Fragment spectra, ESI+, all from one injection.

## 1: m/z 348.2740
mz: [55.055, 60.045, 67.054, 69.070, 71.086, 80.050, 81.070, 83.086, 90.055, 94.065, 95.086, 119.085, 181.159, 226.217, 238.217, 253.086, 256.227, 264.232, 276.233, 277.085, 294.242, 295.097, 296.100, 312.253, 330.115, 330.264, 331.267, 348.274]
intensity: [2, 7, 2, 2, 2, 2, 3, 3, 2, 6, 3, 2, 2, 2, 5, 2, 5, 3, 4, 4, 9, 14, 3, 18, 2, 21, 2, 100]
label: ["C4H7+", "C2H6NO+", "C5H7+", "C5H9+", "C5H11+", "C5H6N+", "C6H9+", "C6H11+", "C3H8NO2+", "C6H8N+", "C7H11+", "C9H11+", "C12H21O+", "C14H28NO+", "C15H28NO+", null, "C15H30NO2+ loss of C3H8O3", "C17H30NO+ loss of CH8O4", "C18H30NO+ loss of H8O4", null, "C18H32NO2+ loss of 3 H2O", null, null, "C18H34NO3+ loss of 2 H2O", null, "C18H36NO4+ loss of H2O", null, "C18H38NO5+ precursor"]
What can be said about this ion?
C18H38NO5+; most likely C18H37NO5 as [M+H]+. No structure assigned. Observed at 3.2 min.
Structure candidates for C18H37NO5 [M+H]+, most likely first: OCCCCCCCCCCCCC(O)C1NC(CO)C(O)C1O 0.18; Broussonetine M, OCCCC(O)CCCCCCCCCC1NC(CO)C(O)C1O 0.13; OCCCCC(O)CCCCCCCCC1NC(CO)C(O)C1O 0.08; none of these 0.61

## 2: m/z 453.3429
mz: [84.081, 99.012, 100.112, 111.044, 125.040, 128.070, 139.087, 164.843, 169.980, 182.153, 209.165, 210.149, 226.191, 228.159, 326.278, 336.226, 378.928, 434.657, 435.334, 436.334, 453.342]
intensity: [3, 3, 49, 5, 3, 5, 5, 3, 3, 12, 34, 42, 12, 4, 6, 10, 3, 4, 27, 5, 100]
label: ["C5H10N+", null, "C6H14N+", "C6H7O2+", null, "C6H10NO2+", "C7H11N2O+", null, null, "C11H20NO+", "C12H21N2O+", "C12H20NO2+", "C12H24N3O+", "C12H22NO3+", null, null, null, null, "C24H43N4O3+ loss of H2O", null, "C24H45N4O4+ precursor"]
Which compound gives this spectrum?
Composition C24H45N4O4+; not identified further. Class: Lactams. Observed at 3.1 min.

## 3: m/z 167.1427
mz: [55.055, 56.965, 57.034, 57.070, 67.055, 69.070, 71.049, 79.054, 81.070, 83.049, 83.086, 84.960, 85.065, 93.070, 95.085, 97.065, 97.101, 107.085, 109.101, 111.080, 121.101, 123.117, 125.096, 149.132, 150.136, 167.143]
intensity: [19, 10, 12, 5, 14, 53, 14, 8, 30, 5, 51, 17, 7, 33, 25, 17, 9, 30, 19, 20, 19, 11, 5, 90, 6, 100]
label: ["C4H7+", null, "C3H5O+", "C4H9+", "C5H7+", "C5H9+ loss of C6H10O", "C4H7O+ loss of C7H12", "C6H7+ loss of C5H12O", "C6H9+ loss of C5H10O", "C5H7O+ loss of C6H12", "C6H11+ loss of C5H8O", null, "C5H9O+ loss of C6H10", "C7H9+ loss of C4H10O", "C7H11+ loss of C4H8O", "C6H9O+ loss of C5H10", "C7H13+ loss of C4H6O", "C8H11+ loss of C3H8O", "C8H13+ loss of C3H6O", "C7H11O+ loss of C4H8", "C9H13+ loss of C2H6O", "C9H15+ loss of C2H4O", "C8H13O+ loss of C3H6", "C11H17+ loss of H2O", null, "C11H19O+ precursor"]
Best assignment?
Composition C11H19O+; not identified further. Observed at 4.5 min.

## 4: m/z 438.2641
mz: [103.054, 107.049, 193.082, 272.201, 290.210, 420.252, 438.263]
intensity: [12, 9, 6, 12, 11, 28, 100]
label: ["C8H7+", "C7H7O+", null, "C18H26NO+", "C18H28NO2+", "C27H34NO3+ loss of H2O", "C27H36NO4+ precursor"]
What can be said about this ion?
C27H36NO4+; most likely C27H35NO4 as [M+H]+. No structure assigned. Observed at 4.7 min.

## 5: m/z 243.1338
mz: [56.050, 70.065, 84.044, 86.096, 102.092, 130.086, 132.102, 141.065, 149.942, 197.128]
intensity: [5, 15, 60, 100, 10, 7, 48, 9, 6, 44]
label: ["C3H6N+", "C4H8N+", "C4H6NO+", "C5H12N+", null, "C6H12NO2+", "C6H14NO2+", null, null, "C10H17N2O2+ loss of CH2O2"]
Which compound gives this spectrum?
Level 3: related to the [M+H]+ ion of Pyroglutamylvaline, CC(C)C(NC(=O)C1CCC(=O)N1)C(=O)O, with +CH2 (+14.0157 Da). Likely C11H18N2O4, observed as [M+H]+. Reads as one more CH2 (methylated form or homolog). The scaffold is a hypothesis. Observed at 2.2 min.

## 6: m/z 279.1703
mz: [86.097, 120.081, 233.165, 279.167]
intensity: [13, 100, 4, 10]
label: ["C5H12N+", "C8H10N+", "C14H21N2O+ loss of CH2O2", "C15H23N2O3+ precursor"]
What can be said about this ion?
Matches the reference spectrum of H-Phe-Leu-OH. Formula C15H22N2O3, ion [M+H]+, structure CC(C)CC(NC(=O)C(N)Cc1ccccc1)C(=O)O. The isomer Phenylalanylisoleucine (CCC(C)C(NC(=O)C(N)Cc1ccccc1)C(=O)O) fits about as well. Observed at 2.4 min.

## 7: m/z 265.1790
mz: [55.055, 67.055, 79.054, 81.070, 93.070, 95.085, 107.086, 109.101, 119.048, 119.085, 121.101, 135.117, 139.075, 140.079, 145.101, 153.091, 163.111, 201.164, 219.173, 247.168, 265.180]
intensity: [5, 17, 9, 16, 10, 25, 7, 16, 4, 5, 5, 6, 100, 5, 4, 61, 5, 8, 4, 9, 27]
label: ["C4H7+", "C5H7+", "C6H7+", "C6H9+", "C7H9+", "C7H11+", "C8H11+", "C8H13+", "C8H7O+", "C9H11+", "C9H13+", "C10H15+", "C8H11O2+", null, "C11H13+", "C9H13O2+", "C11H15O+", "C15H21+ loss of CH2O2 + H2O", null, null, "C16H25O3+ precursor"]
Identity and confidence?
Composition C16H25O3+; not identified further. Observed at 4.6 min.

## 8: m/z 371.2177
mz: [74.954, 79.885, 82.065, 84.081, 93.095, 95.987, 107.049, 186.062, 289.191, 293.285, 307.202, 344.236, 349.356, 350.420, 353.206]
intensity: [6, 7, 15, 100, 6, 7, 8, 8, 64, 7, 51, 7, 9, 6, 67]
label: [null, null, "C5H8N+", "C5H10N+", null, null, "C7H7O+", null, "C17H25N2O2+ loss of CH6O4", null, "C17H27N2O3+ loss of CH2O2 + H2O", null, null, null, "C18H29N2O5+ loss of H2O"]
Annotation?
Composition C18H31N2O6+; not identified further. Observed at 2.9 min.

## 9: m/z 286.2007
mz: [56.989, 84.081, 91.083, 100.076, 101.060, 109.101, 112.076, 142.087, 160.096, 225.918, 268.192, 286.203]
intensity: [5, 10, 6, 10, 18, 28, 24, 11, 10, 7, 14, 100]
label: [null, "C5H10N+", null, "C5H10NO+", "C5H9O2+", "C8H13+", "C6H10NO+", "C7H12NO2+", "C7H14NO3+", null, null, "C15H28NO4+ precursor"]
What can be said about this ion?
Composition C15H28NO4+; not identified further. Observed at 2.3 min.

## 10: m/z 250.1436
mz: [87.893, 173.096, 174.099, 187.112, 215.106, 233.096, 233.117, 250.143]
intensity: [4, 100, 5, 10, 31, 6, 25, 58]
label: [null, "C12H13O+ loss of C2H7NO2", null, "C13H15O+ loss of CH5NO2", "C14H15O2+ loss of H2O + NH3", null, "C14H17O3+ loss of NH3", "C14H20NO3+ precursor"]
Best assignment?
Composition C14H20NO3+; not identified further. Observed at 2.5 min.

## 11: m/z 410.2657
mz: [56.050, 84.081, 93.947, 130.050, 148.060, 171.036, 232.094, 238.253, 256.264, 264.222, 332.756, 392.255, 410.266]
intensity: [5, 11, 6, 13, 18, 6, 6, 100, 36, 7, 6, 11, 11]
label: ["C3H6N+", "C5H10N+", null, "C5H8NO3+", null, null, "C6H19NO6P+", "C16H32N+", "C16H34NO+", null, null, "C19H39NO5P+ loss of H2O", "C19H41NO6P+ precursor"]
Annotation?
Composition C19H41NO6P+; not identified further. Class: Glycerophospholipids. Observed at 5.7 min.

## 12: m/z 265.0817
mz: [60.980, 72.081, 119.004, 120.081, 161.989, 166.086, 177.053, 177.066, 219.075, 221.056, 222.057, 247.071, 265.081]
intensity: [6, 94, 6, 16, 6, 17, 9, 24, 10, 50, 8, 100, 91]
label: [null, null, null, "C8H10N+", null, "C9H12NO2+ loss of C3HNO3", null, "C9H9N2O2+ loss of C3H4O3", "C11H11N2O3+ loss of CH2O2", "C10H9N2O4+ loss of C2H4O", null, "C12H11N2O4+ loss of H2O", "C12H13N2O5+ precursor"]
Identity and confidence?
Best ion formula, uncertain: C12H13N2O5+. Observed at 1.8 min.

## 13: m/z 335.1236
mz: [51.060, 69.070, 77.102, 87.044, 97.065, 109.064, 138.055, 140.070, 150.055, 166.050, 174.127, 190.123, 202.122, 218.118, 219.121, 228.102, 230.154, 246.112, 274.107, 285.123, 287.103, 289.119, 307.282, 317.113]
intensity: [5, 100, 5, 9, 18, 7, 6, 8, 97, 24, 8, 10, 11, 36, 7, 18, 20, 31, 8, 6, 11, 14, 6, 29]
label: [null, "C5H9+", null, "C4H7O2+", "C6H9O+", "C7H9O+", "C7H8NO2+", "C7H10NO2+", "C8H8NO2+", "C8H8NO3+", "C12H16N+", "C12H16NO+", "C13H16NO+", "C13H16NO2+", null, "C14H14NO2+", null, "C14H16NO3+ loss of C2H3NO3", "C15H16NO4+ loss of CH3NO2", null, "C15H15N2O4+ loss of CH4O2", "C15H17N2O4+ loss of CH2O2", null, "C16H17N2O5+ loss of H2O"]
Annotation?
Composition C16H19N2O6+; not identified further. Observed at 3.5 min.

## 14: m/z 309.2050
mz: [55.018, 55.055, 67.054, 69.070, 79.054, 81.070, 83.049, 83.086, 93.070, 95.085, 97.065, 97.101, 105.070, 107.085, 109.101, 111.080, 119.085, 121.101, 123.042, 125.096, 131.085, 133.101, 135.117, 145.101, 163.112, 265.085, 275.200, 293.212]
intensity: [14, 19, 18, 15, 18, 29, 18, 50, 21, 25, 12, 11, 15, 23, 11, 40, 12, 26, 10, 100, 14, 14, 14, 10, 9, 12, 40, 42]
label: ["C3H3O+", "C4H7+", "C5H7+", "C5H9+", "C6H7+", "C6H9+", "C5H7O+", "C6H11+", "C7H9+", "C7H11+", "C6H9O+", "C7H13+", "C8H9+", "C8H11+", "C8H13+", "C7H11O+", "C9H11+", "C9H13+", null, "C8H13O+", "C10H11+", "C10H13+", "C10H15+", "C11H13+", "C11H15O+", null, null, null]
Which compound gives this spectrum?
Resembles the [M+H-H2O]+ spectrum of FA 18:3;O2 (m/z 293.2111); the precursor differs by +O. Ion formula C18H29O4+. Treat the relationship as a lead only. Observed at 3.5 min.

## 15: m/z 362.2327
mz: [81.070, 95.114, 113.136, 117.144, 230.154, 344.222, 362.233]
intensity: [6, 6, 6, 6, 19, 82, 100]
label: ["C6H9+", null, null, null, "C15H20NO+", "C21H30NO3+ loss of H2O", "C21H32NO4+ precursor"]
Identity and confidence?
Composition C21H32NO4+; not identified further. Observed at 4.0 min.

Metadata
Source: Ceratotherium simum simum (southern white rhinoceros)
Acquired on: Q Exactive
Study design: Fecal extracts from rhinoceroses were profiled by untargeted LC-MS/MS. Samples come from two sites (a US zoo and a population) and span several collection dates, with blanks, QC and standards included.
This injection: extract: methanol-water (1:1); setting: zoo; material: feces; latitude and longitude as deposited: 32.88 N, 117.23 W; method: C18 reverse phase, positive ESI, Q Exactive; sex: female; health: healthy
Dataset: SD Zoo - Rhino fecal samples 2019
Accession: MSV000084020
